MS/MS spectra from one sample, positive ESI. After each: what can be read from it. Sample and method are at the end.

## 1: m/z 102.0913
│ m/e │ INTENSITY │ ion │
│ 56.0499 │ 413 │ C3H6N+ loss of C2H6O │
│ 56.9651 │ 7891 │  │
│ 58.0654 │ 4181 │ C3H8N+ loss of C2H4O │
│ 60.0446 │ 1863 │ C2H6NO+ loss of C3H6 │
│ 60.9578 │ 804 │  │
│ 61.0399 │ 4521 │  │
│ 72.0445 │ 406 │ C3H6NO+ loss of C2H6 │
│ 72.0809 │ 1771 │ C4H10N+ loss of CH2O │
│ 74.0600 │ 801 │ C3H8NO+ loss of C2H4 │
│ 74.0964 │ 10000 │ C4H12N+ loss of CO │
│ 79.0179 │ 1779 │  │
│ 85.0284 │ 572 │  │
│ 87.0678 │ 5496 │  │
│ 88.0230 │ 1941 │  │
│ 97.0077 │ 1252 │  │
│ 102.0914 │ 9068 │ precursor │
Result: Composition C5H12NO+; not identified further. RT 667 s.

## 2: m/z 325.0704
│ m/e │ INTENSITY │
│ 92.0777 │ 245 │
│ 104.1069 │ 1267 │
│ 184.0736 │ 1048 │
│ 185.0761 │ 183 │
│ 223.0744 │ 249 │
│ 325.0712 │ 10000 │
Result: No annotation. RT 677 s.

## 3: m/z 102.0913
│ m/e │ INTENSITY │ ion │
│ 56.9651 │ 8455 │  │
│ 58.0654 │ 3680 │ C3H8N+ loss of C2H4O │
│ 60.0446 │ 1935 │ C2H6NO+ loss of C3H6 │
│ 60.9579 │ 879 │  │
│ 61.0398 │ 4614 │  │
│ 72.0442 │ 390 │ C3H6NO+ loss of C2H6 │
│ 72.0808 │ 1445 │ C4H10N+ loss of CH2O │
│ 74.0601 │ 670 │ C3H8NO+ loss of C2H4 │
│ 74.0964 │ 9380 │ C4H12N+ loss of CO │
│ 79.0178 │ 2277 │  │
│ 87.0678 │ 4707 │  │
│ 88.0231 │ 2275 │  │
│ 97.0075 │ 1118 │  │
│ 102.0914 │ 10000 │ precursor │
Result: Composition C5H12NO+; not identified further. RT 674 s.

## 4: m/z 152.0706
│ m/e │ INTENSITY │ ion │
│ 73.9737 │ 213 │  │
│ 80.0499 │ 188 │  │
│ 92.0778 │ 368 │  │
│ 107.9602 │ 320 │  │
│ 110.0601 │ 6719 │ C6H8NO+ loss of C2H2O │
│ 152.0708 │ 10000 │ precursor │
Result: Composition C8H10NO2+; not identified further. RT 701 s.
Possible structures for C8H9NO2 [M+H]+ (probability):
  Acetaminophen, CC(=O)Nc1ccc(O)cc1: 0.16
  not listed: 0.84

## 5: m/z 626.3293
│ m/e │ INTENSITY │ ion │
│ 86.0964 │ 570 │ C5H12N+ │
│ 104.1070 │ 2825 │ C5H14NO+ │
│ 184.0733 │ 10000 │ C5H15NO4P+ │
│ 258.1105 │ 330 │  │
│ 608.3218 │ 393 │  │
│ 626.3298 │ 1479 │ precursor │
Result: Likely formula C28H52NO12P ([M+H]+, ion C28H53NO12P+). RT 679 s.

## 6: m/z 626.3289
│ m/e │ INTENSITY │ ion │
│ 86.0963 │ 300 │  │
│ 104.1069 │ 1041 │ C5H14NO+ │
│ 184.0733 │ 10000 │ C5H15NO4P+ │
│ 240.0992 │ 227 │  │
│ 626.3314 │ 1346 │ precursor │
Result: Composition C28H53NO12P+; not identified further. RT 687 s.

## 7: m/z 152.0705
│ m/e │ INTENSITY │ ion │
│ 108.8969 │ 200 │  │
│ 110.0601 │ 6392 │ C6H8NO+ loss of C2H2O │
│ 121.8788 │ 211 │  │
│ 129.0202 │ 392 │  │
│ 134.0604 │ 357 │ C8H8NO+ loss of H2O │
│ 152.0707 │ 10000 │ precursor │
Result: Composition C8H10NO2+; not identified further. RT 694 s.

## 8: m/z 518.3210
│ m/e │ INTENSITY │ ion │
│ 51.0273 │ 469 │  │
│ 86.0964 │ 1420 │ C5H12N+ │
│ 104.1069 │ 9346 │ C5H14NO+ │
│ 146.9818 │ 1503 │ C2H5NaO4P+ │
│ 184.0733 │ 1870 │  │
│ 313.2734 │ 854 │ C19H37O3+ │
│ 459.2478 │ 10000 │ C21H41NaO7P+ loss of C3H9N │
│ 518.3212 │ 2487 │ precursor │
Result: Lipid LPC 16:0 (C24H50NO7P, [M+Na]+), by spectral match. Class: lysophosphatidylcholine. RT 702 s.

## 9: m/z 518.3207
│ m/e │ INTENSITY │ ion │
│ 51.0271 │ 442 │  │
│ 58.9937 │ 239 │  │
│ 86.0964 │ 1520 │ C5H12N+ │
│ 92.0799 │ 257 │  │
│ 104.1069 │ 9492 │ C5H14NO+ │
│ 138.9693 │ 249 │  │
│ 142.9390 │ 365 │  │
│ 146.9817 │ 1593 │ C2H5NaO4P+ │
│ 184.0727 │ 507 │  │
│ 313.2739 │ 951 │ C19H37O3+ │
│ 329.7889 │ 237 │  │
│ 459.2475 │ 10000 │ C21H41NaO7P+ loss of C3H9N │
│ 463.3545 │ 275 │  │
│ 518.3216 │ 2534 │ precursor │
Result: [M+Na]+ of LPC 16:0, C24H50NO7P; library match, given at the level the spectrum supports. Belongs to lysophosphatidylcholine. RT 670 s.

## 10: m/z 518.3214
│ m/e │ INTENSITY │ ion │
│ 51.0274 │ 511 │  │
│ 86.0964 │ 1337 │ C5H12N+ │
│ 92.0810 │ 256 │  │
│ 104.1070 │ 9546 │ C5H14NO+ │
│ 146.9819 │ 1825 │ C2H5NaO4P+ │
│ 313.2734 │ 840 │ C19H37O3+ │
│ 459.2482 │ 10000 │ C21H41NaO7P+ loss of C3H9N │
│ 518.3214 │ 2544 │ precursor │
Result: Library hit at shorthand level: LPC 16:0 | C24H50NO7P | [M+Na]+. Belongs to lysophosphatidylcholine. RT 708 s.

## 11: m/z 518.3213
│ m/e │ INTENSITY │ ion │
│ 51.0273 │ 518 │  │
│ 86.0964 │ 1609 │ C5H12N+ │
│ 104.1070 │ 10000 │ C5H14NO+ │
│ 146.9818 │ 1749 │ C2H5NaO4P+ │
│ 184.0733 │ 336 │  │
│ 313.2723 │ 833 │  │
│ 459.2479 │ 9805 │ C21H41NaO7P+ loss of C3H9N │
│ 518.3224 │ 2327 │ precursor │
Result: LPC 16:0, C24H50NO7P, [M+Na]+ (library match). (lysophosphatidylcholine). RT 683 s.

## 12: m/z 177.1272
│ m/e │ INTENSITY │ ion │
│ 59.0494 │ 2383 │ C3H7O+ │
│ 91.0541 │ 293 │ C7H7+ loss of C5H10O │
│ 117.0699 │ 151 │ C9H9+ loss of C3H8O │
│ 119.0860 │ 179 │ C9H11+ loss of C3H6O │
│ 131.0855 │ 524 │ C10H11+ loss of C2H6O │
│ 149.0961 │ 572 │ C10H13O+ loss of C2H4 │
│ 159.1168 │ 1309 │ C12H15+ loss of H2O │
│ 177.1273 │ 10000 │ precursor │
Result: Composition C12H17O+; not identified further. RT 695 s.

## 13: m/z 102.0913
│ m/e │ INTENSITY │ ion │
│ 56.0498 │ 500 │ C3H6N+ loss of C2H6O │
│ 56.9651 │ 9460 │  │
│ 58.0654 │ 4060 │ C3H8N+ loss of C2H4O │
│ 60.0446 │ 1509 │ C2H6NO+ loss of C3H6 │
│ 60.9579 │ 822 │  │
│ 61.0399 │ 4534 │  │
│ 72.0809 │ 1474 │ C4H10N+ loss of CH2O │
│ 74.0601 │ 1019 │ C3H8NO+ loss of C2H4 │
│ 74.0964 │ 10000 │ C4H12N+ loss of CO │
│ 79.0179 │ 2028 │  │
│ 85.0284 │ 634 │  │
│ 87.0678 │ 5487 │  │
│ 88.0232 │ 2232 │  │
│ 97.0075 │ 898 │  │
│ 97.0287 │ 425 │  │
│ 102.0914 │ 8877 │ precursor │
Result: Composition C5H12NO+; not identified further. RT 701 s.

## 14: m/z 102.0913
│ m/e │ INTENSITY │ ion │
│ 56.9651 │ 8981 │  │
│ 58.0653 │ 4314 │ C3H8N+ loss of C2H4O │
│ 60.0447 │ 1656 │ C2H6NO+ loss of C3H6 │
│ 60.9579 │ 539 │  │
│ 61.0399 │ 4630 │  │
│ 72.0807 │ 1711 │ C4H10N+ loss of CH2O │
│ 74.0600 │ 709 │ C3H8NO+ loss of C2H4 │
│ 74.0964 │ 10000 │ C4H12N+ loss of CO │
│ 79.0177 │ 1638 │  │
│ 85.0284 │ 506 │  │
│ 87.0678 │ 5312 │  │
│ 88.0230 │ 2064 │  │
│ 97.0074 │ 930 │  │
│ 97.0287 │ 380 │  │
│ 102.0913 │ 8857 │ precursor │
Result: Composition C5H12NO+; not identified further. RT 681 s.

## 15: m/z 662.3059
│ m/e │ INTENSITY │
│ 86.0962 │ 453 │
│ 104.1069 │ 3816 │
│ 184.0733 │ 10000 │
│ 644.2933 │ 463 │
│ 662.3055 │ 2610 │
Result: No confident match or formula. RT 669 s.

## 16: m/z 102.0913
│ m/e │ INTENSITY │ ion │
│ 56.9650 │ 9657 │  │
│ 58.0653 │ 4150 │ C3H8N+ loss of C2H4O │
│ 60.0446 │ 1877 │ C2H6NO+ loss of C3H6 │
│ 60.9579 │ 910 │  │
│ 61.0398 │ 5019 │  │
│ 72.0808 │ 1927 │ C4H10N+ loss of CH2O │
│ 74.0600 │ 854 │ C3H8NO+ loss of C2H4 │
│ 74.0964 │ 10000 │ C4H12N+ loss of CO │
│ 79.0177 │ 2130 │  │
│ 85.0284 │ 540 │  │
│ 87.0678 │ 5278 │  │
│ 88.0231 │ 2220 │  │
│ 97.0075 │ 887 │  │
│ 102.0913 │ 9278 │ precursor │
Result: Composition C5H12NO+; not identified further. RT 687 s.

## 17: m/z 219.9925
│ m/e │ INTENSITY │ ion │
│ 142.0054 │ 332 │ C6H5ClNO+ loss of C2H3ClO │
│ 143.0133 │ 1846 │ C6H6ClNO+• │
│ 146.0598 │ 139 │  │
│ 177.9821 │ 4773 │ C6H6Cl2NO+ loss of C2H2O │
│ 219.9926 │ 10000 │ precursor │
Result: Likely formula C8H7Cl2NO2 ([M+H]+, ion C8H8Cl2NO2+). RT 668 s.
Possible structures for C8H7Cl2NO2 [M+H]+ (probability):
  N-(3,5-dichloro-4-hydroxyphenyl)acetamide, CC(=O)Nc1cc(Cl)c(O)c(Cl)c1: 0.46
  N-(2,5-dichloro-4-hydroxyphenyl)acetamide, CC(=O)Nc1cc(Cl)c(O)cc1Cl: 0.03
  not listed: 0.51

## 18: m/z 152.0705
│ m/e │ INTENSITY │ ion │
│ 59.0732 │ 289 │  │
│ 67.9979 │ 244 │  │
│ 95.0081 │ 228 │  │
│ 110.0601 │ 6143 │ C6H8NO+ loss of C2H2O │
│ 111.0440 │ 380 │ C6H7O2+ loss of C2H3N │
│ 134.0603 │ 349 │ C8H8NO+ loss of H2O │
│ 152.0708 │ 10000 │ precursor │
Result: Composition C8H10NO2+; not identified further. RT 707 s.

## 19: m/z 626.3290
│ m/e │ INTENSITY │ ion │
│ 58.0652 │ 237 │  │
│ 86.0964 │ 896 │ C5H12N+ │
│ 104.1070 │ 8784 │ C5H14NO+ │
│ 105.9290 │ 220 │  │
│ 184.0733 │ 10000 │ C5H15NO4P+ │
│ 205.7916 │ 226 │  │
│ 240.0997 │ 645 │ C8H19NO5P+ │
│ 258.1098 │ 467 │ C8H21NO6P+ │
│ 386.4489 │ 247 │  │
│ 583.1830 │ 422 │  │
│ 590.3091 │ 406 │ C28H49NO10P+ loss of 2 H2O │
│ 608.3229 │ 1127 │  │
│ 626.3342 │ 4236 │ precursor │
Result: Likely formula C28H52NO12P ([M+H]+, ion C28H53NO12P+). RT 693 s.

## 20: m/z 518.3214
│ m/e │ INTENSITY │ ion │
│ 51.0273 │ 496 │  │
│ 86.0963 │ 1332 │ C5H12N+ │
│ 104.1069 │ 8662 │ C5H14NO+ │
│ 146.9817 │ 1591 │ C2H5NaO4P+ │
│ 184.0733 │ 314 │  │
│ 313.2729 │ 1149 │ C19H37O3+ │
│ 459.2480 │ 10000 │ C21H41NaO7P+ loss of C3H9N │
│ 518.3215 │ 2379 │ precursor │
Result: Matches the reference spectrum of LPC 16:0: C24H50NO7P, ion [M+Na]+. Compound class: lysophosphatidylcholine. RT 689 s.

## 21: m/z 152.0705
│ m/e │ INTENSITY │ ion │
│ 58.0654 │ 346 │  │
│ 65.0386 │ 206 │  │
│ 80.9022 │ 223 │  │
│ 107.0489 │ 352 │ C7H7O+ loss of CH3NO │
│ 110.0600 │ 7437 │ C6H8NO+ loss of C2H2O │
│ 117.0572 │ 1190 │ C8H7N+• │
│ 134.0599 │ 378 │ C8H8NO+ loss of H2O │
│ 152.0706 │ 10000 │ precursor │
Result: Composition C8H10NO2+; not identified further. RT 674 s.

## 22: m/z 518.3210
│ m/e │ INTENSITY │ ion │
│ 51.0274 │ 442 │  │
│ 86.0964 │ 1395 │ C5H12N+ │
│ 104.1070 │ 9878 │ C5H14NO+ │
│ 146.9816 │ 2029 │ C2H5NaO4P+ │
│ 313.2725 │ 1194 │  │
│ 459.2480 │ 10000 │ C21H41NaO7P+ loss of C3H9N │
│ 518.3217 │ 2969 │ precursor │
Result: [M+Na]+ of LPC 16:0, C24H50NO7P; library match, given at the level the spectrum supports. (lysophosphatidylcholine). RT 695 s.

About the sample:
Organism: Homo sapiens
Method: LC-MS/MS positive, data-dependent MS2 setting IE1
Material: serum
Project: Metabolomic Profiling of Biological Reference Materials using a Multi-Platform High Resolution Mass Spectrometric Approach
Keywords: Metabolomics, Biofluid
Repository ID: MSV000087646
